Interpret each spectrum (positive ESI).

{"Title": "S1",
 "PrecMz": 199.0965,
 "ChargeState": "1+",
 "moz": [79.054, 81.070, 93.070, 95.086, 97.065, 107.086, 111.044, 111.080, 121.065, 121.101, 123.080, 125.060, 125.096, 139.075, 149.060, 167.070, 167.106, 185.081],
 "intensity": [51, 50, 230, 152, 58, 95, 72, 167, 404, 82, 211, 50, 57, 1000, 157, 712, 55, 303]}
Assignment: Likely formula C10H14O4 ([M+H]+, ion C10H15O4+). It comes off at 315 s.
Fragment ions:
185.081: C9H13O4+ loss of CH2
167.070: C9H11O3+ loss of CH4O
149.060: C9H9O2+ loss of CH6O2
139.075: C8H11O2+ loss of C2H4O2
125.096: C8H13O+ loss of C2H2O3
125.060: C7H9O2+ loss of C3H6O2
123.080: C8H11O+ loss of C2H4O3
121.101: C9H13+ loss of CH2O4
121.065: C8H9O+ loss of C2H6O3
111.080: C7H11O+ loss of C3H4O3
111.044: C6H7O2+ loss of C4H8O2
107.086: C8H11+ loss of C2H4O4
97.065: C6H9O+
95.086: C7H11+
93.070: C7H9+
81.070: C6H9+
79.054: C6H7+

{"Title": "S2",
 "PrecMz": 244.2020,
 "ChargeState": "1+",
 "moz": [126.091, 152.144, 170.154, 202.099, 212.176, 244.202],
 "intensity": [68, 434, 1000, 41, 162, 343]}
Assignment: Ion formula C12H26N3O2+; adduct and structure open. It comes off at 318 s.
Fragment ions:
244.202: C12H26N3O2+ (precursor)
212.176: C11H22N3O+ loss of CH4O
170.154: C10H20NO+ loss of C2H6N2O
152.144: C10H18N+ loss of C2H8N2O2
126.091: C7H12NO+

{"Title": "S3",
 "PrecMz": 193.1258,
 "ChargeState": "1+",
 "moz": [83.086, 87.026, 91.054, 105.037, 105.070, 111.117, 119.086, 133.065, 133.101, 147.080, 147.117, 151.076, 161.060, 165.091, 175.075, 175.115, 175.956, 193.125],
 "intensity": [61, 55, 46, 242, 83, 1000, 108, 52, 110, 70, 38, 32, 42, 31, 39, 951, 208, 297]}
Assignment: Likely formula C9H20O2S ([M+H]+, ion C9H21O2S+). It comes off at 319 s.
Fragment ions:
193.125: C9H21O2S+ (precursor)
175.115: C9H19OS+ loss of H2O
111.117: C8H15+ loss of CH6O2S
105.037: C4H9OS+ loss of C5H12O
87.026: C4H7S+
83.086: C6H11+
Structure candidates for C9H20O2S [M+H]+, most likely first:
CCCCCC(O)CC[S+](C)[O-] (in silico) (12%)
other (88%)

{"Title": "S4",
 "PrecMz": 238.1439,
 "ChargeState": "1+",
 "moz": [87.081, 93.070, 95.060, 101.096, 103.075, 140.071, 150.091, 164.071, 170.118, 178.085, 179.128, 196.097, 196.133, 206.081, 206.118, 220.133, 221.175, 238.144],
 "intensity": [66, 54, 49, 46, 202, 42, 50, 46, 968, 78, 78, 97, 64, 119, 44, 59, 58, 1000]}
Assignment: Ion formula probably C13H20NO3+. It comes off at 324 s.
Fragment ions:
238.144: C13H20NO3+ (precursor)
220.133: C13H18NO2+ loss of H2O
206.118: C12H16NO2+ loss of CH4O
196.133: C11H18NO2+ loss of C2H2O
196.097: C10H14NO3+ loss of C3H6
170.118: C9H16NO2+ loss of C4H4O
164.071: C9H10NO2+ loss of C4H10O
150.091: C9H12NO+ loss of C4H8O2
140.071: C7H10NO2+ loss of C6H10O
103.075: C5H11O2+
101.096: C6H13O+
93.070: C7H9+
87.081: C5H11O+

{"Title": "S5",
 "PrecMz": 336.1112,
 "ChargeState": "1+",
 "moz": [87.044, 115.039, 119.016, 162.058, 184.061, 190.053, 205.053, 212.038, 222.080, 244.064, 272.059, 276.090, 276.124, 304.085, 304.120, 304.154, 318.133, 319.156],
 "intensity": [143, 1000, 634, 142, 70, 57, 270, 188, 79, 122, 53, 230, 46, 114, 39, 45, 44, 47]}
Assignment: Likely formula C13H21NO7S ([M+H]+, ion C13H22NO7S+). Class: Carboxylic acids and derivatives. It comes off at 325 s.
Fragment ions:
304.085: C12H18NO6S+ loss of CH4O
276.090: C11H18NO5S+ loss of C2H4O2
272.059: C11H14NO5S+ loss of C2H8O2
244.064: C10H14NO4S+ loss of C3H8O3
222.080: C8H16NO4S+
205.053: C8H13O4S+
190.053: C7H12NO3S+
184.061: C8H10NO4+
162.058: C6H12NO2S+
119.016: C4H7O2S+
115.039: C5H7O3+
87.044: C4H7O2+
Structure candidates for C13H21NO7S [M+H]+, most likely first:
COC(=O)CCSCC(NC(=O)CCC(=O)OC)C(=O)OC (in silico) (17%)
other (83%)

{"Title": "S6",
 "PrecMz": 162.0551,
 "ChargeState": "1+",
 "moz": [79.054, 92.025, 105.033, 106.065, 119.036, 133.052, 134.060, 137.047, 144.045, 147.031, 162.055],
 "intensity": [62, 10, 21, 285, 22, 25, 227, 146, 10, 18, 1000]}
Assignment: Ion formula C9H8NO2+; adduct and structure open. It comes off at 326 s.
Fragment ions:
162.055: C9H8NO2+ (precursor)
137.047: C7H7NO2+•
134.060: C8H8NO+ loss of CO
106.065: C7H8N+ loss of C2O2
105.033: C7H5O+ loss of C2H3NO
79.054: C6H7+ loss of C3HNO2
Structure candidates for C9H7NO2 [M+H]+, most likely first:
1-Methylisatin, CN1C(=O)C(=O)c2ccccc21 (41%)
Cn1c2occc2c2ccoc21 (3%)
other (56%)

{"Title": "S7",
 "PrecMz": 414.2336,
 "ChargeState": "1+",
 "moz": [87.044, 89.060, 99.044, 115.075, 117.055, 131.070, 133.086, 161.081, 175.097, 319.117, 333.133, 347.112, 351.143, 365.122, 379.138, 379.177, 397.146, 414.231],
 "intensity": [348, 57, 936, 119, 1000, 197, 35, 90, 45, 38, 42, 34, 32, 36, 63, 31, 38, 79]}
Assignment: Likely formula C17H32O10 ([M+NH4]+, ion C17H36NO10+). It comes off at 327 s.
Fragment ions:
414.231: C17H36NO10+ (precursor)
175.097: C8H15O4+
161.081: C7H13O4+
131.070: C6H11O3+
117.055: C5H9O3+
115.075: C6H11O2+
99.044: C5H7O2+
89.060: C4H9O2+
87.044: C4H7O2+
Structure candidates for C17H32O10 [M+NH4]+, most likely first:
COC(=O)CCOCCOCCOCCOCCOCCOCCC(=O)O (22%)
COC(=O)CCOCCOCCOCCOCCOCCOCC(=O)OC (10%)
other (68%)

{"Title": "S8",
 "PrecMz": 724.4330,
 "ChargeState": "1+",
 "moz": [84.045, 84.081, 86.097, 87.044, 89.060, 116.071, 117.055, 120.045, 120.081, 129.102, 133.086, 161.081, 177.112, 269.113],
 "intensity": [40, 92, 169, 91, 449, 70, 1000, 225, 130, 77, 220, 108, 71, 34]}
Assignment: Ion formula C31H66NO17+; adduct and structure open. Class: Carboxylic acids and derivatives. It comes off at 330 s.
Fragment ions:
177.112: C8H17O4+
161.081: C7H13O4+
133.086: C6H13O3+
117.055: C5H9O3+
89.060: C4H9O2+
87.044: C4H7O2+

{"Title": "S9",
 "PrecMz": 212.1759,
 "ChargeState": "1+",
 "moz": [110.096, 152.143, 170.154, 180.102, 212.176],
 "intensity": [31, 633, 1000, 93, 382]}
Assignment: Ion formula C11H22N3O+; adduct and structure open. It comes off at 335 s.
Fragment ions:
212.176: C11H22N3O+ (precursor)
170.154: C10H20NO+ loss of CH2N2
152.143: C10H18N+ loss of CH4N2O

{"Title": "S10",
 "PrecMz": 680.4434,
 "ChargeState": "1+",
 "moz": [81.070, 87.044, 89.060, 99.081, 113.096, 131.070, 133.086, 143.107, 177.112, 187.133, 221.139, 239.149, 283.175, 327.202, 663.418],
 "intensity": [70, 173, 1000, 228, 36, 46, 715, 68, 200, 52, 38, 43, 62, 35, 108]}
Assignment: Likely formula C30H62O15 ([M+NH4]+, ion C30H66NO15+). Class: Organooxygen compounds. It comes off at 337 s.
Fragment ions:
663.418: C30H63O15+ loss of NH3
283.175: C12H27O7+
239.149: C10H23O6+
187.133: C10H19O3+
177.112: C8H17O4+
143.107: C8H15O2+
133.086: C6H13O3+
131.070: C6H11O3+
99.081: C6H11O+
89.060: C4H9O2+
87.044: C4H7O2+
81.070: C6H9+
Structure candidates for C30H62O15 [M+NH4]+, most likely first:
CCC(COCCOCCOCCOCCO)(COCCOCCOCCOCCO)COCCOCCOCCOCCO (in silico) (10%)
OCCOCCOCCOCCOCCOCCOCCCCOCCOCCOCCOCCOCCOCCOCCO (4%)
other (86%)

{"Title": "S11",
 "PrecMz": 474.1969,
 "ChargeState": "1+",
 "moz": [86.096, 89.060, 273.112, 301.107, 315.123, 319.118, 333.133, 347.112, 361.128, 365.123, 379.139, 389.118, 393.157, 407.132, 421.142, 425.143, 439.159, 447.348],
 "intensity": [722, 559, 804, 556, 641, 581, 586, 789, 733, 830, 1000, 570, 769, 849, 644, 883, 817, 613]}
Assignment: Ion formula C21H32NO11+; adduct and structure open. It comes off at 338 s.
Fragment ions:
439.159: C21H27O10+ loss of H2O + NH3
379.139: C19H23O8+ loss of C2H9NO3
365.123: C18H21O8+
361.128: C19H21O7+
347.112: C18H19O7+
333.133: C18H21O6+
315.123: C18H19O5+
89.060: C4H9O2+

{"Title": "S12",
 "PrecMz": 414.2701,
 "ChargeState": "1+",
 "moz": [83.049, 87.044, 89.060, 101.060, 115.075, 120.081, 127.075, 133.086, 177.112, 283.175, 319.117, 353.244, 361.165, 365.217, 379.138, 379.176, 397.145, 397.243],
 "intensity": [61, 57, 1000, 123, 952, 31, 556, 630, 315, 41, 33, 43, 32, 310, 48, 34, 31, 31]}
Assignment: Likely formula C18H36O9 ([M+NH4]+, ion C18H40NO9+). It comes off at 343 s.
Fragment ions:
365.217: C17H33O8+ loss of CH7NO
283.175: C12H27O7+
177.112: C8H17O4+
133.086: C6H13O3+
127.075: C7H11O2+
115.075: C6H11O2+
101.060: C5H9O2+
89.060: C4H9O2+
87.044: C4H7O2+
83.049: C5H7O+

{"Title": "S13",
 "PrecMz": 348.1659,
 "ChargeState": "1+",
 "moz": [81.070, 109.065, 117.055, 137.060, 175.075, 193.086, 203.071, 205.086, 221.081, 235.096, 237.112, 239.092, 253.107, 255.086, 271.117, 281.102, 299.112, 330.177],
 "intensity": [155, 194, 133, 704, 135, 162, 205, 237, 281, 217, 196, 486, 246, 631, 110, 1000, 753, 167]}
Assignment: Likely formula C15H22O8 ([M+NH4]+, ion C15H26NO8+). It comes off at 344 s.
Fragment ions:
299.112: C14H19O7+ loss of CH7NO
281.102: C14H17O6+ loss of CH9NO2
271.117: C13H19O6+ loss of C2H7NO2
255.086: C12H15O6+ loss of C3H11NO2
253.107: C13H17O5+ loss of C2H9NO3
239.092: C12H15O5+
237.112: C13H17O4+
235.096: C13H15O4+
221.081: C12H13O4+
205.086: C12H13O3+
203.071: C12H11O3+
175.075: C11H11O2+
137.060: C8H9O2+
117.055: C5H9O3+
109.065: C7H9O+
81.070: C6H9+

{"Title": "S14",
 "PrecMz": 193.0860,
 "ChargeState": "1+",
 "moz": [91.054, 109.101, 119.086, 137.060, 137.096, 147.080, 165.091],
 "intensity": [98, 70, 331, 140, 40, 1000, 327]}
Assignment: Ion formula C11H13O3+; adduct and structure open. It comes off at 348 s.
Fragment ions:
165.091: C10H13O2+ loss of CO
147.080: C10H11O+ loss of CH2O2
137.060: C8H9O2+ loss of C3H4O
119.086: C9H11+ loss of C2H2O3
109.101: C8H13+ loss of C3O3
91.054: C7H7+

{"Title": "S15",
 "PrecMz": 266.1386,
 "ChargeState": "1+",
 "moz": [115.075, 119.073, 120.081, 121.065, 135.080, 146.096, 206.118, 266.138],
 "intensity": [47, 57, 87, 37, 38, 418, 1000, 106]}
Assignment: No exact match. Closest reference: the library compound, CC(Cc1ccccc1)NC(CC(=O)O)C(=O)O ([M+H]+ 252.1230), shifted by +14.0157 (+CH2). Formula C14H19NO4, [M+H]+. Likely change: one more CH2 (methylated form or homolog). Treat the relationship as a lead only. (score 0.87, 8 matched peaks). It comes off at 351 s.
Fragment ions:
266.138: C14H20NO4+ (precursor)
206.118: C12H16NO2+ loss of C2H4O2
146.096: C10H12N+
135.080: C9H11O+
121.065: C8H9O+
120.081: C8H10N+

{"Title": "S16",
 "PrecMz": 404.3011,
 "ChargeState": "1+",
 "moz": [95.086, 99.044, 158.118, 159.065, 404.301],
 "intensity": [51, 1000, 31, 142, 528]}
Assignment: Formula only (level 4): ion C21H42NO6+; adduct uncertain. It comes off at 355 s.
Fragment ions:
404.301: C21H42NO6+ (precursor)
159.065: C7H11O4+
99.044: C5H7O2+
95.086: C7H11+

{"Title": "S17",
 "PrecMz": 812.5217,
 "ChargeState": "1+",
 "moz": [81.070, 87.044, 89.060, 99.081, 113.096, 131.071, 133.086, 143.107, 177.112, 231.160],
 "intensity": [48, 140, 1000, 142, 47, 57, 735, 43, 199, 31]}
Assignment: Likely formula C36H74O18 ([M+NH4]+, ion C36H78NO18+). It comes off at 358 s.
Fragment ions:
177.112: C8H17O4+
143.107: C8H15O2+
133.086: C6H13O3+
131.071: C6H11O3+
113.096: C7H13O+
99.081: C6H11O+
89.060: C4H9O2+
87.044: C4H7O2+
81.070: C6H9+
Structure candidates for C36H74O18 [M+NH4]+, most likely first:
CCC(COCCOCCOCCOCCOCCO)(COCCOCCOCCOCCOCCO)COCCOCCOCCOCCOCCO (30%)
CCC(COCCOCCOCCOCCO)(COCCOCCOCCOCCO)COCCOCCOCCOCCOCCOCCOCCO (in silico) (5%)
CCC(CO)(COCCOCCOCCOCCOCCOCCOCCO)COCCOCCOCCOCCOCCOCCOCCOCCO (in silico) (4%)
other (61%)

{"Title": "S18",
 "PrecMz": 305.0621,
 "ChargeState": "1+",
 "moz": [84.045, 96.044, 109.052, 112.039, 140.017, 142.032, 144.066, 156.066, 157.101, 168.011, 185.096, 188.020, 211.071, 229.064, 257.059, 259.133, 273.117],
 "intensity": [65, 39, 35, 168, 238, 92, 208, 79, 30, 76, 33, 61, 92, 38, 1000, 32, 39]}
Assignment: Ion formula C11H17N2O4S2+; adduct and structure open. It comes off at 361 s.
Fragment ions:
257.059: C10H13N2O4S+ loss of CH4S
211.071: C9H11N2O4+ loss of C2H6S2
188.020: C7H10NOS2+
168.011: C7H6NO2S+
156.066: C7H10NO3+
144.066: C6H10NO3+
142.032: C6H8NOS+
140.017: C6H6NOS+
112.039: C5H6NO2+
84.045: C4H6NO+

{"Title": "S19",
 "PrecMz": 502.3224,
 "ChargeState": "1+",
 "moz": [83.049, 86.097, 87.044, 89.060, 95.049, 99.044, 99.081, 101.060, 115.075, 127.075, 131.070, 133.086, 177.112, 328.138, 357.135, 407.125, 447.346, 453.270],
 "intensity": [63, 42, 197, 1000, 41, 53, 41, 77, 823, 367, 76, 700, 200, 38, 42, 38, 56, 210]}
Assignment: Likely formula C22H44O11 ([M+NH4]+, ion C22H48NO11+). It comes off at 362 s.
Fragment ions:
453.270: C21H41O10+ loss of CH7NO
177.112: C8H17O4+
133.086: C6H13O3+
131.070: C6H11O3+
127.075: C7H11O2+
115.075: C6H11O2+
101.060: C5H9O2+
99.081: C6H11O+
99.044: C5H7O2+
95.049: C6H7O+
89.060: C4H9O2+
87.044: C4H7O2+
83.049: C5H7O+

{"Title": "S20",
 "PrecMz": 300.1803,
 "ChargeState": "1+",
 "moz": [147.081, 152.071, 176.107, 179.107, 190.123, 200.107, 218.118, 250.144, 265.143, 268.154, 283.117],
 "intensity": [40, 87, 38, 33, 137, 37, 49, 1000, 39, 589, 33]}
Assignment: Ion formula C15H26NO5+; adduct and structure open. It comes off at 364 s.
Fragment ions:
268.154: C14H22NO4+ loss of CH4O
250.144: C14H20NO3+ loss of CH6O2
218.118: C13H16NO2+ loss of C2H10O3
190.123: C12H16NO+
152.071: C8H10NO2+

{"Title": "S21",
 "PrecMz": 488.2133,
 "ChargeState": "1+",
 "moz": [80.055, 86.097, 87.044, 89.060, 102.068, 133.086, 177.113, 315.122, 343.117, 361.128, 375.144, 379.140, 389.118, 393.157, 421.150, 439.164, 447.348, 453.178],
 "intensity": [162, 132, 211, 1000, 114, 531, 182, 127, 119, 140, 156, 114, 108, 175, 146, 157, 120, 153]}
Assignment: Likely formula C22H30O11 ([M+NH4]+, ion C22H34NO11+). It comes off at 370 s.
Fragment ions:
421.150: C21H25O9+ loss of CH9NO2
379.140: C19H23O8+
375.144: C20H23O7+
361.128: C19H21O7+
343.117: C19H19O6+
177.113: C8H17O4+
133.086: C6H13O3+
89.060: C4H9O2+
87.044: C4H7O2+

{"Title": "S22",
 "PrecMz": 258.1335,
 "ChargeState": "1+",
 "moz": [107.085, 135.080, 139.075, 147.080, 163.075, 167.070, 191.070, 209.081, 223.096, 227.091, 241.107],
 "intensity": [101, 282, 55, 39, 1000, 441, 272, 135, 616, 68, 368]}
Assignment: Ion formula C12H20NO5+; adduct and structure open. It comes off at 373 s.
Fragment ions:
241.107: C12H17O5+ loss of NH3
227.091: C11H15O5+ loss of CH5N
223.096: C12H15O4+ loss of H2O + NH3
209.081: C11H13O4+ loss of CH7NO
191.070: C11H11O3+ loss of CH9NO2
167.070: C9H11O3+ loss of C3H9NO2
163.075: C10H11O2+ loss of C2H9NO3
139.075: C8H11O2+
135.080: C9H11O+
107.085: C8H11+

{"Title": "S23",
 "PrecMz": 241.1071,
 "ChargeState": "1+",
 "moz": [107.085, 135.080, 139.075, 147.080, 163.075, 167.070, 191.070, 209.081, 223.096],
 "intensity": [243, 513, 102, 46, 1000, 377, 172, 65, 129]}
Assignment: Ion formula C12H17O5+; adduct and structure open. It comes off at 373 s.
Fragment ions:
223.096: C12H15O4+ loss of H2O
209.081: C11H13O4+ loss of CH4O
191.070: C11H11O3+ loss of CH6O2
167.070: C9H11O3+ loss of C3H6O2
163.075: C10H11O2+ loss of C2H6O3
147.080: C10H11O+ loss of C2H6O4
139.075: C8H11O2+
135.080: C9H11O+
107.085: C8H11+

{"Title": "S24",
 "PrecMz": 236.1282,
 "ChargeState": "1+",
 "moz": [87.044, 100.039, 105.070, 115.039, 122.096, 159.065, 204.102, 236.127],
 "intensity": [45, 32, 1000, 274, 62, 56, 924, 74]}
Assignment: Likely formula C13H17NO3 ([M+H]+, ion C13H18NO3+). It comes off at 374 s.
Fragment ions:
236.127: C13H18NO3+ (precursor)
204.102: C12H14NO2+ loss of CH4O
122.096: C8H12N+
115.039: C5H7O3+
105.070: C8H9+
87.044: C4H7O2+
Structure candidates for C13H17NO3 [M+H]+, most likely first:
methyl 4-oxo-4-(2-phenylethylamino)butanoate, COC(=O)CCC(=O)NCCc1ccccc1 (in silico) (14%)
5-oxo-5-(2-phenylethylamino)pentanoic acid, O=C(O)CCCC(=O)NCCc1ccccc1 (5%)
other (81%)

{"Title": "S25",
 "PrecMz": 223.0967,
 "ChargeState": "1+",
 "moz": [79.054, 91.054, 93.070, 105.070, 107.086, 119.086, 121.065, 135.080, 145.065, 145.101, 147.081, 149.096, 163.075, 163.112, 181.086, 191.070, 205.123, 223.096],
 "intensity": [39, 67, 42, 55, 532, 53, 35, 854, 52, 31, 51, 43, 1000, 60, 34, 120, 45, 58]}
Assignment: Ion formula C12H15O4+; adduct and structure open. It comes off at 375 s.
Fragment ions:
223.096: C12H15O4+ (precursor)
191.070: C11H11O3+ loss of CH4O
163.075: C10H11O2+ loss of C2H4O2
149.096: C10H13O+ loss of C2H2O3
147.081: C10H11O+ loss of C2H4O3
145.065: C10H9O+ loss of C2H6O3
135.080: C9H11O+ loss of C3H4O3
119.086: C9H11+
107.086: C8H11+
105.070: C8H9+
93.070: C7H9+
91.054: C7H7+

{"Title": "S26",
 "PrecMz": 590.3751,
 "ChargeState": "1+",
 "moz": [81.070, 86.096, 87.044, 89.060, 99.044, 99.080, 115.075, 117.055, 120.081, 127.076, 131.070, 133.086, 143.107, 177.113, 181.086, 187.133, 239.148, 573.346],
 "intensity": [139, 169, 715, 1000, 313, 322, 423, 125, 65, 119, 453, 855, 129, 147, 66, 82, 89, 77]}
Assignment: Likely formula C26H52O13 ([M+NH4]+, ion C26H56NO13+). It comes off at 377 s.
Fragment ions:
239.148: C10H23O6+
187.133: C10H19O3+
181.086: C10H13O3+
177.113: C8H17O4+
143.107: C8H15O2+
133.086: C6H13O3+
131.070: C6H11O3+
127.076: C7H11O2+
117.055: C5H9O3+
115.075: C6H11O2+
99.080: C6H11O+
99.044: C5H7O2+
89.060: C4H9O2+
87.044: C4H7O2+
81.070: C6H9+

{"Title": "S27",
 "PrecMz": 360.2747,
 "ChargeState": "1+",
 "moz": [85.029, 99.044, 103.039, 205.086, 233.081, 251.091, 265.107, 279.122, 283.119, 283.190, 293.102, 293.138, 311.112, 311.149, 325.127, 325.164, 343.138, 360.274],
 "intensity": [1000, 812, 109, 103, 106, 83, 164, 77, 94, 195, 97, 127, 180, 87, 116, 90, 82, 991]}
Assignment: Ion formula C19H38NO5+; adduct and structure open. Class: Fatty Acyls. It comes off at 378 s.
Fragment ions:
360.274: C19H38NO5+ (precursor)
283.190: C16H27O4+ loss of C3H11NO
103.039: C4H7O3+
99.044: C5H7O2+
85.029: C4H5O2+

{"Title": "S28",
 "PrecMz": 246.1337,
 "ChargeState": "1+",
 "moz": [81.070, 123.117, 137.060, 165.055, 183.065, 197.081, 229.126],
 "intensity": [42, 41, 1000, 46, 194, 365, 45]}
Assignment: Likely formula C11H16O5 ([M+NH4]+, ion C11H20NO5+). It comes off at 379 s.
Fragment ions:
197.081: C10H13O4+ loss of CH7NO
183.065: C9H11O4+ loss of C2H9NO
165.055: C9H9O3+ loss of C2H11NO2
137.060: C8H9O2+
123.117: C9H15+
81.070: C6H9+

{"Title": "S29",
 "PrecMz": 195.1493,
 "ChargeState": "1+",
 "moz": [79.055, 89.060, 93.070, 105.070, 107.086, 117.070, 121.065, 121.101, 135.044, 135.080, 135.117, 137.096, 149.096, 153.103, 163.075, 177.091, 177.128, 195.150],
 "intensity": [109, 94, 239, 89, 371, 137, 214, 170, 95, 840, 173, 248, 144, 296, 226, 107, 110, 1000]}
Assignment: Ion formula C11H19N2O+; adduct and structure open. It comes off at 382 s.
Fragment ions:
195.150: C11H19N2O+ (precursor)
153.103: C8H13N2O+ loss of C3H6
149.096: C10H13O+ loss of CH6N2
137.096: C9H13O+ loss of C2H6N2
135.117: C10H15+ loss of CH4N2O
135.080: C9H11O+ loss of C2H8N2
121.101: C9H13+ loss of C2H6N2O
121.065: C8H9O+ loss of C3H10N2
117.070: C9H9+ loss of C2H10N2O
107.086: C8H11+ loss of C3H8N2O
105.070: C8H9+ loss of C3H10N2O
93.070: C7H9+
79.055: C6H7+

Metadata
Source given for the study: environmental samples
Mass spectrometer: Q Exactive
Material: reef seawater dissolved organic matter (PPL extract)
Setting: coral reef, Moorea
Extract: solid-phase extraction (PPL)
Dataset: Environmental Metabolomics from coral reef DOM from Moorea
